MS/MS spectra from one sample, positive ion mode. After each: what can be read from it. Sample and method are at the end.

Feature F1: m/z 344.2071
83.0857 15 C6H11+
97.1013 13 C7H13+
107.0856 12 C8H11+
111.0805 13 C7H11O+
124.1122 5 C8H14N+
125.0962 23 C8H13O+
128.1071 10 C7H14NO+
135.0805 10 C9H11O+
138.0914 9 C8H12NO+
139.0754 37 C8H11O2+
142.1228 5 C8H16NO+
152.1071 8 C9H14NO+
153.0912 14 C9H13O2+
156.1021 64 C8H14NO2+
157.0862 8 C8H13O3+
170.1177 100 C9H16NO2+
171.1017 9 C9H15O3+
174.1126 55 C8H16NO3+
175.0968 10 C8H15O4+
188.1282 6 C9H18NO3+
189.1123 22 C9H17O4+
326.1964 10 C17H28NO5+ loss of H2O
-> Likely formula C17H29NO6 ([M+H]+, ion C17H30NO6+). RT 6.9 min.
Candidates for C17H29NO6 [M+H]+, with the chance of each: O=C(O)CCCCCCCC(=O)NC(=O)CCCCCCC(=O)O (in silico), p=0.21; none of these, p=0.79

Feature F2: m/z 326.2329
95.0855 2
109.1012 13 C8H13+
119.0856 2
137.0960 3
139.0752 2
154.1227 100 C9H16NO+
155.1262 5
156.1020 3
170.1176 4 C9H16NO2+
171.1493 5
172.1332 55 C9H18NO2+
174.1129 2
308.2221 3
-> Ion formula C18H32NO4+; adduct and structure open. RT 6.9 min.

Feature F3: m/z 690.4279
81.0700 5 C6H9+
87.0441 10 C4H7O2+
89.0598 45 C4H9O2+
99.0441 100 C5H7O2+
99.0805 12 C6H11O+
117.0546 7 C5H9O3+
131.0704 2
133.0860 33 C6H13O3+
143.0707 2
143.1070 3
161.0808 3
177.1120 7 C8H17O4+
187.1331 3
303.1805 2
673.4025 4
-> Likely formula C31H60O15 ([M+NH4]+, ion C31H64NO15+). Likely class: Organooxygen compounds. RT 6.9 min.
Candidates for C31H60O15 [M+NH4]+, with the chance of each: C#CCOCCOCCOCCOCCOCCOCCOCCOCCOCCOCCOCCOCCOCCOCCO, p=0.19; C=CC(=O)OCCOCCOCCOCCOCCOCCOCCOCCOCCOCCOCCOCCOCCOCC, p=0.06; none of these, p=0.75

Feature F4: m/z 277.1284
105.0183 8 C3H5O4+
115.0390 3 C5H7O3+
129.0183 11 C5H5O4+
133.0496 18 C5H9O4+
139.0027 4
157.0148 3
157.0497 100 C7H9O4+
203.0914 4 C9H15O5+ loss of C3H6O2
-> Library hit: Triethyl citrate; C12H20O7; [M+H]+; CCOC(=O)CC(O)(CC(=O)OCC)C(=O)OCC. Compound class: Organic acids and derivatives / Carboxylic acids and derivatives. RT 7.0 min.

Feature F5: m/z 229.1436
79.0545 4 C6H7+
81.0700 22 C6H9+
91.0543 11 C7H7+
93.0699 4 C7H9+
95.0492 3 C6H7O+
95.0855 5 C7H11+
97.0649 6 C6H9O+
105.0700 16 C8H9+
107.0856 8 C8H11+
109.0649 5 C7H9O+
119.0856 16 C9H11+
121.1012 13 C9H13+
123.1169 20 C9H15+
133.1012 6 C10H13+ loss of C2H8O4
147.1169 97 C11H15+ loss of CH6O4
157.1013 17 C12H13+ loss of H8O4
165.1275 46 C11H17O+ loss of CH2O2 + H2O
171.0804 5
175.1119 23 C12H15O+ loss of 3 H2O
193.1223 9 C12H17O2+ loss of 2 H2O
211.1324 9
229.1435 100 C12H21O4+ precursor
-> [M+H]+ of C12H20O4. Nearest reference: FA 12:2;O2; the fit is partial. Class: fatty acid. RT 7.0 min.

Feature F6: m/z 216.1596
86.0965 87 C5H12N+
128.1070 58 C7H14NO+ from *CN(CCCC)C(C)=O
170.1176 100 C9H16NO2+ loss of C2H6O
174.1489 12 C9H20NO2+ loss of C2H2O
216.1596 3 C11H22NO3+ precursor
-> C11H21NO3, seen as [M+H]+; assigned to Ethyl 3-(N-butylacetamido)propionate, CCCCN(CCC(=O)OCC)C(C)=O. Likely class: Carboxylic acids and derivatives. RT 7.0 min.
Candidates for C11H21NO3 [M+H]+, with the chance of each: Ethyl 3-(N-butylacetamido)propionate, CCCCN(CCC(=O)OCC)C(C)=O, p=0.96; none of these, p=0.04

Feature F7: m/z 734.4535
81.0699 7 C6H9+
86.0967 2
87.0441 15 C4H7O2+
89.0598 80 C4H9O2+
99.0441 100 C5H7O2+
99.0806 15 C6H11O+
113.0960 4
117.0547 4
125.0958 3
131.0705 3
133.0860 62 C6H13O3+
143.0703 3
143.1068 7 C8H15O2+
177.1123 12 C8H17O4+
187.1327 4 C10H19O3+
215.1279 32 C11H19O4+
259.1535 6 C13H23O5+
303.1797 6 C15H27O6+
347.2077 3
391.2325 3
435.2597 3
717.4266 3
-> Likely formula C33H64O16 ([M+NH4]+, ion C33H68NO16+). RT 7.0 min.

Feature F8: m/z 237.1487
81.0701 6 C6H9+
83.0493 16
93.0700 3 C7H9+
99.0441 4 C5H7O2+
105.0699 3 C8H9+
107.0856 3 C8H11+
111.0441 100 C6H7O2+
119.0856 14 C9H11+
121.1012 18 C9H13+
131.0856 3 C10H11+
133.1012 8 C10H13+
157.1014 5 C12H13+ loss of C2H8O3
159.1170 18 C12H15+ loss of C2H6O3
161.0963 6 C11H13O+ loss of C3H8O2
173.1326 4 C13H17+ loss of CH2O2 + H2O
177.0912 4
177.1275 7 C12H17O+ loss of C2H4O2
179.1068 7 C11H15O2+ loss of C3H6O
183.1170 4 C14H15+ loss of 3 H2O
201.1273 5 C14H17O+ loss of 2 H2O
219.1382 15 C14H19O2+ loss of H2O
237.1481 9 C14H21O3+ precursor
-> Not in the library, but it fragments like 7-methylidene-10-oxo-4-propan-2-ylundec-5-enoic acid (C=C(C=CC(CCC(=O)O)C(C)C)CCC(C)=O) offset by -16.0313 = -CH4. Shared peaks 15, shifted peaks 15. Formula C14H20O3, [M+H]+. The scaffold is a hypothesis. RT 7.1 min.

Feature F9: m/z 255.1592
81.0701 5 C6H9+
83.0493 10 C5H7O+
99.0441 3
109.1013 4
111.0441 100 C6H7O2+
119.0856 10 C9H11+
121.1012 18 C9H13+
129.0546 5 C6H9O3+
133.1012 4 C10H13+
157.1014 5 C12H13+ loss of C2H10O4
159.1170 13 C12H15+ loss of C2H8O4
161.0962 4
173.1326 3
177.0912 3
177.1274 3
179.1068 4 C11H15O2+ loss of C3H8O2
183.1169 5 C14H15+ loss of H8O4
201.1275 6 C14H17O+ loss of 3 H2O
219.1382 15 C14H19O2+ loss of 2 H2O
237.1486 5 C14H21O3+ loss of H2O
-> Ion formula C14H23O4+; adduct and structure open. RT 7.1 min.

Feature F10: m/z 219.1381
81.0701 8 C6H9+
105.0700 16 C8H9+
111.0441 8 C6H7O2+
119.0857 16 C9H11+
121.1013 16 C9H13+ loss of C5H6O2
131.0857 19 C10H11+ loss of C4H8O2
133.1012 7 C10H13+ loss of C4H6O2
145.1013 9 C11H13+ loss of C3H6O2
155.0857 7 C12H11+ loss of C2H8O2
157.1013 35 C12H13+ loss of C2H6O2
159.0808 19 C11H11O+ loss of C3H8O
159.1170 100 C12H15+ loss of C2H4O2
161.0962 22 C11H13O+ loss of C3H6O
163.0755 7 C10H11O2+ loss of C4H8
173.0962 12 C12H13O+ loss of C2H6O
173.1326 23 C13H17+ loss of CH2O2
177.0910 9 C11H13O2+ loss of C3H6
177.1274 8 C12H17O+ loss of C2H2O
183.1168 22 C14H15+ loss of 2 H2O
201.0911 21
201.1275 24 C14H17O+ loss of H2O
219.1381 75 C14H19O2+ precursor
-> Ion formula C14H19O2+; adduct and structure open. May be an in-source fragment. RT 7.1 min.

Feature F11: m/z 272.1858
81.0701 5 C6H9+
83.0493 7 C5H7O+
99.0441 4
109.1013 4
111.0441 100 C6H7O2+
119.0856 9 C9H11+
121.1012 19 C9H13+
129.0546 6 C6H9O3+
133.1012 4 C10H13+
137.1326 4
157.1013 5 C12H13+
159.1170 14 C12H15+
161.0962 4 C11H13O+
163.0754 3
173.1325 3
177.0912 4
177.1274 4 C12H17O+ loss of C2H9NO3
179.1068 6 C11H15O2+ loss of C3H11NO2
183.1170 7 C14H15+ loss of H11NO4
201.1274 8 C14H17O+ loss of H9NO3
219.1381 29 C14H19O2+ loss of 2 H2O + NH3
237.1487 21 C14H21O3+ loss of H2O + NH3
-> Ion formula C14H26NO4+; adduct and structure open. RT 7.1 min.

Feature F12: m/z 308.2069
97.1012 7 C7H13+
99.0441 4 C5H7O2+
103.0754 10 C5H11O2+
107.0856 2
109.1013 2
125.0962 9 C8H13O+
189.1123 4 C9H17O4+
197.1173 19 C11H17O3+
199.1330 10 C11H19O3+
215.1280 100 C11H19O4+ loss of C3H11NO2
229.1437 8 C12H21O4+ loss of C2H9NO2
273.1699 29 C14H25O5+ loss of H2O + NH3
291.1808 8 C14H27O6+ loss of NH3
-> Likely formula C14H26O6 ([M+NH4]+, ion C14H30NO6+). Likely class: Hydroxy acids and derivatives. RT 7.1 min.
Candidates for C14H26O6 [M+NH4]+, with the chance of each: COCCOCCOC(=O)CCCCCCCC(=O)O (in silico), p=0.13; none of these, p=0.87

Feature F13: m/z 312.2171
81.0703 3
93.0699 2
95.0856 18 C7H11+
97.1012 7 C7H13+
107.0855 2
109.1013 11 C8H13+
119.0855 2
123.0806 5 C8H11O+
133.1014 2
137.0964 2
140.1071 100 C8H14NO+
154.1228 42 C9H16NO+
158.1178 53 C8H16NO2+
172.1333 22 C9H18NO2+
215.0471 2
271.1103 2
277.1476 3
277.1778 3
294.2104 2
295.1558 3
-> Ion formula C17H30NO4+; adduct and structure open. RT 7.1 min.

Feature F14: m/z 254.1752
79.0544 3
95.0856 18 C7H11+
96.0808 61 C6H10N+
98.0965 5 C6H12N+
105.0699 2
114.0914 21 C6H12NO+
123.0805 55 C8H11O+
126.0914 6 C7H12NO+
177.0911 3
208.1696 2
218.1540 4
219.1382 4 C14H19O2+ loss of H2O + NH3
236.1647 100 C14H22NO2+ loss of H2O
254.1729 11 C14H24NO3+ precursor
-> Ion formula C14H24NO3+; adduct and structure open. RT 7.1 min.

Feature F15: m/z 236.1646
79.0545 2 C6H7+
81.0699 1
95.0855 7 C7H11+
96.0808 35 C6H10N+
98.0962 2 C6H12N+
105.0698 1 C8H9+
114.0914 10 C6H12NO+
123.0805 27 C8H11O+
126.0912 1
145.0646 2
156.1386 2 C9H18NO+ loss of C5H4O
159.0806 6 C11H11O+ loss of C3H11NO
174.1489 4
177.0908 1
186.1040 2
201.0912 2
201.1274 15 C14H17O+ loss of H2O + NH3
218.1550 3 C14H20NO+ loss of H2O
218.1909 3
219.1020 2
219.1376 3 C14H19O2+ loss of NH3
236.1644 100 C14H22NO2+ precursor
-> Ion formula C14H22NO2+; adduct and structure open. RT 7.2 min.

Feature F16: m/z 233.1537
81.0701 17 C6H9+
95.0492 22 C6H7O+
105.0700 27 C8H9+
107.0856 25 C8H11+
109.0649 17 C7H9O+
109.1013 17 C8H13+
111.0442 15 C6H7O2+
119.0856 20 C9H11+
123.1169 38 C9H15+
131.0856 40 C10H11+
133.1012 41 C10H13+
145.1013 26 C11H13+ loss of C4H8O2
147.1170 28 C11H15+ loss of C4H6O2
151.0325 19
151.1119 18 C10H15O+ loss of C5H6O
157.1014 43 C12H13+ loss of C3H8O2
173.0966 17 C12H13O+ loss of C3H8O
173.1326 65 C13H17+ loss of C2H4O2
175.1119 64 C12H15O+ loss of C3H6O
191.1431 54 C13H19O+ loss of C2H2O
215.1433 45 C15H19O+ loss of H2O
233.1537 100 C15H21O2+ precursor
-> Ion formula C15H21O2+; adduct and structure open. RT 7.2 min.

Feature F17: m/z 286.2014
95.0856 11 C7H11+
99.0441 18 C5H7O2+
101.0598 37 C5H9O2+
105.0699 15 C8H9+
107.0856 35 C8H11+
109.1012 23 C8H13+
123.0805 10 C8H11O+
123.1168 27 C9H15+
127.0754 14 C7H11O2+
129.0546 24 C6H9O3+
133.1012 15 C10H13+
139.0754 12 C8H11O2+
173.1326 24 C13H17+
175.1118 15 C12H15O+
191.1431 13 C13H19O+ loss of C2H9NO3
193.1224 14 C12H17O2+ loss of C3H11NO2
197.1326 38 C15H17+ loss of H11NO4
215.1432 35 C15H19O+ loss of H9NO3
233.1537 90 C15H21O2+ loss of 2 H2O + NH3
236.1646 18 C14H22NO2+ loss of CH6O2
251.1643 100 C15H23O3+ loss of H2O + NH3
269.1749 80 C15H25O4+ loss of NH3
-> Ion formula C15H28NO4+; adduct and structure open. RT 7.2 min.

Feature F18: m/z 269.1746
81.0700 6 C6H9+
95.0856 6 C7H11+
99.0441 100 C5H7O2+
101.0598 13 C5H9O2+
105.0699 9 C8H9+
107.0855 21 C8H11+
109.1012 17 C8H13+
121.1011 6 C9H13+
123.1167 14 C9H15+
129.0546 6 C6H9O3+
131.0856 9 C10H11+
133.1012 18 C10H13+
147.1169 8 C11H15+
151.1117 8 C10H15O+
157.1012 6 C12H13+
173.1326 23 C13H17+ loss of C2H8O4
175.1117 13 C12H15O+ loss of C3H10O3
191.1430 25 C13H19O+ loss of C2H6O3
197.1326 11 C15H17+ loss of H8O4
215.1431 14 C15H19O+ loss of 3 H2O
233.1538 42 C15H21O2+ loss of 2 H2O
251.1641 27 C15H23O3+ loss of H2O
-> Ion formula C15H25O4+; adduct and structure open. RT 7.3 min.

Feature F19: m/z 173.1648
100.0757 3
100.1121 7 C6H14N+ loss of C3H7NO
109.1013 2
110.1046 5
117.1023 20 C5H13N2O+ loss of C4H8
128.1433 4
130.1591 100 C8H20N+ loss of HNCO
131.0856 3
145.1011 2
155.1261 8
156.1385 15 C9H18NO+ loss of NH3
173.1649 88 C9H21N2O+ precursor
-> Likely formula C9H20N2O ([M+H]+, ion C9H21N2O+). Likely class: Organic carbonic acids and derivatives. RT 7.3 min.
Candidates for C9H20N2O [M+H]+, with the chance of each: 1,1-dibutylurea, CCCCN(CCCC)C(N)=O, p=0.46; none of these, p=0.54

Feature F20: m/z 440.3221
75.0444 4
87.0442 4 C4H7O2+
89.0597 3
97.0648 20 C6H9O+
99.0441 3
99.0806 5 C6H11O+
101.0964 5 C6H13O+
103.0754 14 C5H11O2+
107.0860 5 C8H11+
115.0755 100 C6H11O2+
117.0911 79 C6H13O2+
133.0862 4
135.0803 4
149.0601 3
149.0963 5 C10H13O+
173.1175 10 C9H17O3+
175.1331 33 C9H19O3+
231.1599 10 C12H23O4+
233.1748 9 C12H25O4+
289.2020 3
347.2436 4
408.2386 5
-> Likely formula C21H42O8 ([M+NH4]+, ion C21H46NO8+). RT 7.4 min.

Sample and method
Source given for the study: environmental samples
Mass spectrometer: Q Exactive
Study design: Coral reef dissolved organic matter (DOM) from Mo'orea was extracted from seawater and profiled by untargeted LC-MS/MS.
Run details: setting: coral reef, Mo'orea; material: seawater DOM (PPL extract); method: Q Exactive LC-MS/MS, PPL extract
Project: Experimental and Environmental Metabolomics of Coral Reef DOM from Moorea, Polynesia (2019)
